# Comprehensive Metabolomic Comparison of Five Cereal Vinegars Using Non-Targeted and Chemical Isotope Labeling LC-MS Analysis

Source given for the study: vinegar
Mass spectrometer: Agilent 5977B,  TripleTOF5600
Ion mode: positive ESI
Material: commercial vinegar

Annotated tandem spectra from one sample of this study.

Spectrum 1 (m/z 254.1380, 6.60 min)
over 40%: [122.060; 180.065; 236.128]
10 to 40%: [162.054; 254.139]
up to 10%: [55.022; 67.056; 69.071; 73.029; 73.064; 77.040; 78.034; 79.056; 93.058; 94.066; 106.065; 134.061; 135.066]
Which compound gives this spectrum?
C13H20NO4+; most likely C13H19NO4 as [M+H]+. No structure assigned. Estimated probability 0.96.
Peak formulas, by exact mass: m/z 254.139 precursor; m/z 236.128 C13H18NO3+; m/z 180.065 C9H10NO3+; m/z 122.060 C7H8NO+; m/z 106.065 C7H8N+; m/z 94.066 C6H8N+

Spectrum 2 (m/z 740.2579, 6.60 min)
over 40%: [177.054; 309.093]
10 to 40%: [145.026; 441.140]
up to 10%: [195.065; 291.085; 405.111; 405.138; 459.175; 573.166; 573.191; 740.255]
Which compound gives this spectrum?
C30H46NO20+; most likely C30H42O20 as [M+NH4]+. No structure assigned. Likely class: Cinnamic acids and derivatives. Estimated probability 0.99.
Peak formulas, by exact mass: m/z 740.255 precursor; m/z 441.140 C20H25O11+; m/z 405.111 C27H17O4+; m/z 309.093 C22H13O2+; m/z 177.054 C10H9O3+
Ranked candidates for C30H42O20 [M+NH4]+: COc1cc(C=CC(=O)OCC2OC(OC3C(OC4OCC(O)C(O)C4O)COC(OC(CO)C(O)C(O)C=O)C3O)C(O)C2O)ccc1O: 0.14; COc1cc(C=CC(=O)OCC2OC(OC3C(O)COC(OC4COC(O)C(O)C4O)C3O)C(OC3OCC(O)C(O)C3O)C2O)ccc1O: 0.13; COc1cc(C=CC(=O)OCC2OC(OC3C(O)COC(OC4COC(OC5COC(O)C(O)C5O)C(O)C4O)C3O)C(O)C2O)ccc1O: 0.07; COc1cc(C=CC(=O)OCC2OC(OC3C(OC4OCC(OC5OCC(O)C(O)C5O)C(O)C4O)COC(O)C3O)C(O)C2O)ccc1O: 0.03; something else: 0.63

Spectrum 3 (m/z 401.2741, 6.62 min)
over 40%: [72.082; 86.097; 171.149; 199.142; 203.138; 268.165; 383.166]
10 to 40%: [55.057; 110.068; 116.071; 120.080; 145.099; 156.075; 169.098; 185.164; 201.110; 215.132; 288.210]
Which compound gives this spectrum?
C19H37N4O5+; most likely C19H36N4O5 as [M+H]+. No structure assigned. Estimated probability 0.90.
Peak formulas, by exact mass: m/z 268.165 C13H22N3O3+; m/z 203.138 C9H19N2O3+; m/z 185.164 C10H21N2O+; m/z 171.149 C9H19N2O+; m/z 169.098 C8H13N2O2+; m/z 120.080 C8H10N+; m/z 116.071 C5H10NO2+; m/z 86.097 C5H12N+
Ranked candidates for C19H36N4O5 [M+H]+: CCC(C)C(NC(=O)C(NC(=O)C(N)C(C)C)C(C)C)C(=O)NC(C)C(=O)O: 0.14; something else: 0.86

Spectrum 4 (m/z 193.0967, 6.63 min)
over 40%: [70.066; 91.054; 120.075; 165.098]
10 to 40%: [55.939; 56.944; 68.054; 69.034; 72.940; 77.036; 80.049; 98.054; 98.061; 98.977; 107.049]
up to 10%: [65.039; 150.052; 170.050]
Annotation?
Ion formula C10H13N2O2+; adduct and structure open. Estimated probability 0.96.
Peak formulas, by exact mass: m/z 107.049 C7H7O+; m/z 98.061 C5H8NO+; m/z 91.054 C7H7+; m/z 80.049 C5H6N+; m/z 70.066 C4H8N+; m/z 69.034 C4H5O+; m/z 65.039 C5H5+

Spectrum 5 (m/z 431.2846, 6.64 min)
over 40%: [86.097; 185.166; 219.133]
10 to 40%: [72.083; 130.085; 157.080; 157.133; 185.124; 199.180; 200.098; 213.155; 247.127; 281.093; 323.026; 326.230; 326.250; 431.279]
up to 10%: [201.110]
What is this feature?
C20H39N4O6+; most likely C20H38N4O6 as [M+H]+. No structure assigned. Likely class: Polypeptides. Estimated probability 0.94.
Peak formulas, by exact mass: m/z 326.230 C13H32N3O6+; m/z 247.127 C10H19N2O5+; m/z 219.133 C9H19N2O4+; m/z 199.180 C11H23N2O+; m/z 185.166 C10H21N2O+; m/z 157.133 C8H17N2O+; m/z 86.097 C5H12N+
